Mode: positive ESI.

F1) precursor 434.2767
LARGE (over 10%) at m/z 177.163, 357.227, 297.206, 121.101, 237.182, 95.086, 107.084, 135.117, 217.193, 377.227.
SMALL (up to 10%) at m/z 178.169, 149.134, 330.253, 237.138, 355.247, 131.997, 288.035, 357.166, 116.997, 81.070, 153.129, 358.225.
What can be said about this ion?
Likely formula C21H36O8 ([M+NH4]+, ion C21H40NO8+). Class: Carboxylic acids and derivatives. Confidence 0.95. Eluted at 347 s.
Peak formulas, by exact mass: 81.070 C6H9+ | 95.086 C7H11+ | 107.084 C8H11+ | 121.101 C9H13+ | 135.117 C10H15+ | 177.163 C13H21+ | 217.193 C16H25+ | 297.206 C17H29O4+ | 355.247 C20H35O5+ | 357.227 C19H33O6+
Structure candidates for C21H36O8 [M+NH4]+, most likely first: 0.07 [7-acetyloxy-4,4-bis(3-acetyloxypropyl)heptyl] acetate, CC(=O)OCCCC(CCCOC(C)=O)(CCCOC(C)=O)CCCOC(C)=O | 0.05 [(2S,3S,4R)-2,3,4-triacetyloxytridecyl] acetate, CCCCCCCCCC(OC(C)=O)C(OC(C)=O)C(COC(C)=O)OC(C)=O | 0.88 other

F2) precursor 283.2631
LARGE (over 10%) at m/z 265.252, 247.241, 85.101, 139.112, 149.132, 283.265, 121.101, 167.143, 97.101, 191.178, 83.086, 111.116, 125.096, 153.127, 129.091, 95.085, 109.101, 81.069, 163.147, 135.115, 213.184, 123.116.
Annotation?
The ion is C18H35O2+. Confidence 1.00. Eluted at 388 s.
Peak formulas, by exact mass: 81.069 C6H9+ | 83.086 C6H11+ | 85.101 C6H13+ | 95.085 C7H11+ | 97.101 C7H13+ | 109.101 C8H13+ | 111.116 C8H15+ | 121.101 C9H13+ | 123.116 C9H15+ | 125.096 C8H13O+ | 129.091 C7H13O2+ | 139.112 C9H15O+ | 149.132 C11H17+ | 153.127 C10H17O+ | 167.143 C11H19O+ | 213.184 C13H25O2+ | 247.241 C18H31+ | 265.252 C18H33O+ | 283.265 C18H35O2+ precursor

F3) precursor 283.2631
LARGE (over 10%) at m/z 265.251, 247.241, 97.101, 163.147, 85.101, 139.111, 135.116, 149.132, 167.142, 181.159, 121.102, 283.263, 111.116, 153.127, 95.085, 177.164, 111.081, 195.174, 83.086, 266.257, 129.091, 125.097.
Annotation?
The ion is C18H35O2+. Confidence 1.00. Eluted at 390 s.
Peak formulas, by exact mass: 83.086 C6H11+ | 85.101 C6H13+ | 95.085 C7H11+ | 97.101 C7H13+ | 111.081 C7H11O+ | 111.116 C8H15+ | 121.102 C9H13+ | 125.097 C8H13O+ | 129.091 C7H13O2+ | 135.116 C10H15+ | 139.111 C9H15O+ | 149.132 C11H17+ | 153.127 C10H17O+ | 167.142 C11H19O+ | 181.159 C12H21O+ | 195.174 C13H23O+ | 247.241 C18H31+ | 265.251 C18H33O+ | 283.263 C18H35O2+ precursor

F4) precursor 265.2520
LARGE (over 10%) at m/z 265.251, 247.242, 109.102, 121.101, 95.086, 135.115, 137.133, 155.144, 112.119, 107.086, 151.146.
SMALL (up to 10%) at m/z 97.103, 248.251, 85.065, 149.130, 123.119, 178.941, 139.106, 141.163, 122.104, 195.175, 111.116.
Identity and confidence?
The ion is C18H33O+. Confidence 1.00. Eluted at 390 s.
Peak formulas, by exact mass: 85.065 C5H9O+ | 95.086 C7H11+ | 107.086 C8H11+ | 109.102 C8H13+ | 111.116 C8H15+ | 121.101 C9H13+ | 137.133 C10H17+ | 141.163 C10H21+ | 155.144 C10H19O+ | 195.175 C13H23O+ | 247.242 C18H31+ | 265.251 C18H33O+ precursor

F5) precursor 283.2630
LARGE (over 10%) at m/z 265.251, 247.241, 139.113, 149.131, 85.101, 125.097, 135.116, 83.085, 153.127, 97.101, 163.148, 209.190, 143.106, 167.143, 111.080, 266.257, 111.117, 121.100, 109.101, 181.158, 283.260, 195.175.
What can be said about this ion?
The ion is C18H35O2+. Confidence 1.00. Eluted at 391 s.
Peak formulas, by exact mass: 83.085 C6H11+ | 85.101 C6H13+ | 97.101 C7H13+ | 109.101 C8H13+ | 111.080 C7H11O+ | 111.117 C8H15+ | 125.097 C8H13O+ | 135.116 C10H15+ | 143.106 C8H15O2+ | 149.131 C11H17+ | 153.127 C10H17O+ | 167.143 C11H19O+ | 181.158 C12H21O+ | 195.175 C13H23O+ | 209.190 C14H25O+ | 247.241 C18H31+ | 265.251 C18H33O+ | 283.260 C18H35O2+ precursor

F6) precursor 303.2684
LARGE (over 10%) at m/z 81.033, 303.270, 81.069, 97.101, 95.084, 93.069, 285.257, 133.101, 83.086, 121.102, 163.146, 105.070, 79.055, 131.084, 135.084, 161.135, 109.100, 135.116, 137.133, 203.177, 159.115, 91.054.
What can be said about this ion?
The ion is C21H35O+. Confidence 1.00. Eluted at 440 s.
Peak formulas, by exact mass: 79.055 C6H7+ | 81.033 C5H5O+ | 81.069 C6H9+ | 83.086 C6H11+ | 91.054 C7H7+ | 93.069 C7H9+ | 97.101 C7H13+ | 105.070 C8H9+ | 135.116 C10H15+ | 137.133 C10H17+ | 285.257 C21H33+ | 303.270 C21H35O+ precursor

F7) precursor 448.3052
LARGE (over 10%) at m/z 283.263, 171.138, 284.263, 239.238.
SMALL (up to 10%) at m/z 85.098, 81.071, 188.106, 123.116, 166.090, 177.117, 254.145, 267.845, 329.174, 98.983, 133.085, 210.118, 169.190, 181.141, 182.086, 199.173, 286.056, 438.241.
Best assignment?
The ion is C26H42NO5+. Confidence 0.91. Eluted at 445 s.
Peak formulas, by exact mass: 123.116 C9H15+ | 171.138 C10H19O2+ | 188.106 C12H14NO+ | 283.263 C18H35O2+

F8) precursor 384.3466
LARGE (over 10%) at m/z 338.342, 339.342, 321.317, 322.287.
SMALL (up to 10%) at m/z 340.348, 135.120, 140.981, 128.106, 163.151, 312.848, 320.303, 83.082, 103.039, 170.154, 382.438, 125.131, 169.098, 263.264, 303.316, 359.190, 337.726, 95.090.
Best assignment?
The ion is C23H46NO3+. Confidence 0.98. Eluted at 463 s.
Peak formulas, by exact mass: 103.039 C4H7O3+ | 128.106 C7H14NO+ | 170.154 C10H20NO+ | 338.342 C22H44NO+
Structure candidates for C23H45NO3 [M+H]+, most likely first: 0.10 2-amino-8-oxotricosanoic acid, CCCCCCCCCCCCCCCC(=O)CCCCCC(N)C(=O)O | 0.90 other

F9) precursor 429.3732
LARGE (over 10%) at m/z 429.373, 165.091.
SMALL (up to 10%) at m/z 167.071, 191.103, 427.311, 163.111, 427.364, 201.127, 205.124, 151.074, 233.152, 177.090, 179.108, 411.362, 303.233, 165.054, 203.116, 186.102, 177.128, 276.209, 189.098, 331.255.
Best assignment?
The ion is C29H49O2+. Confidence 0.98. Eluted at 548 s.
Peak formulas, by exact mass: 151.074 C9H11O2+ | 163.111 C11H15O+ | 165.091 C10H13O2+ | 177.090 C11H13O2+ | 201.127 C14H17O+ | 233.152 C15H21O2+ | 411.362 C29H47O+ | 429.373 C29H49O2+ precursor

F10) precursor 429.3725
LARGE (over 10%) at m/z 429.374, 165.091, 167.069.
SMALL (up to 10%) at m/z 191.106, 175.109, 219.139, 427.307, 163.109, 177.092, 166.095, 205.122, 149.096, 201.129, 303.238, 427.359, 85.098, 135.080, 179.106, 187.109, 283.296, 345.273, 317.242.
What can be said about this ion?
The ion is C29H49O2+. Confidence 0.99. Eluted at 549 s.
Peak formulas, by exact mass: 135.080 C9H11O+ | 149.096 C10H13O+ | 165.091 C10H13O2+ | 179.106 C11H15O2+ | 191.106 C12H15O2+ | 205.122 C13H17O2+ | 429.374 C29H49O2+ precursor

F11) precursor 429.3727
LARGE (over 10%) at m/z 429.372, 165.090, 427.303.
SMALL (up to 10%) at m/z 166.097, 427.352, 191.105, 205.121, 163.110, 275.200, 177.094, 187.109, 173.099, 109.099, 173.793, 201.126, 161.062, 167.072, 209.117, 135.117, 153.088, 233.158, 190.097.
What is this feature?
The ion is C29H49O2+. Confidence 0.98. Eluted at 559 s.
Peak formulas, by exact mass: 135.117 C10H15+ | 165.090 C10H13O2+ | 191.105 C12H15O2+ | 201.126 C14H17O+ | 205.121 C13H17O2+ | 275.200 C18H27O2+ | 429.372 C29H49O2+ precursor

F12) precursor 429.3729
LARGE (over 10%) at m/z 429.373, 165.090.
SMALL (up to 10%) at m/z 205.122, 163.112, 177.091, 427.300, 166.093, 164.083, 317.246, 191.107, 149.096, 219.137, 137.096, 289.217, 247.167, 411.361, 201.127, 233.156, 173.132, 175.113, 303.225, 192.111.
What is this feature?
The ion is C29H49O2+. Class: Prenol lipids. Confidence 0.96. Eluted at 582 s.
Peak formulas, by exact mass: 137.096 C9H13O+ | 149.096 C10H13O+ | 163.112 C11H15O+ | 165.090 C10H13O2+ | 177.091 C11H13O2+ | 191.107 C12H15O2+ | 201.127 C14H17O+ | 205.122 C13H17O2+ | 219.137 C14H19O2+ | 289.217 C19H29O2+ | 317.246 C21H33O2+ | 411.361 C29H47O+ | 429.373 C29H49O2+ precursor

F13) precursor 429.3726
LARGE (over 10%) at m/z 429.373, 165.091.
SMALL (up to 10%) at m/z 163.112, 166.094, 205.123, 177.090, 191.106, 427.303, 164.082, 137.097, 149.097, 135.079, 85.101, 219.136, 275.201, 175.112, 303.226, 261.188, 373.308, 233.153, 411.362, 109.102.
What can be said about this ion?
The ion is C29H49O2+. Class: Prenol lipids. Confidence 0.96. Eluted at 583 s.
Peak formulas, by exact mass: 85.101 C6H13+ | 135.079 C9H11O+ | 149.097 C10H13O+ | 163.112 C11H15O+ | 165.091 C10H13O2+ | 175.112 C12H15O+ | 177.090 C11H13O2+ | 191.106 C12H15O2+ | 205.123 C13H17O2+ | 219.136 C14H19O2+ | 275.201 C18H27O2+ | 429.373 C29H49O2+ precursor

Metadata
Species: Homo sapiens
Mass spectrometer: maXis
Study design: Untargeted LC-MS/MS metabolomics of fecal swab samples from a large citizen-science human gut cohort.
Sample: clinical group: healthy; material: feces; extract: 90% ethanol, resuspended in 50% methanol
Study: AmericanGut3K dataset
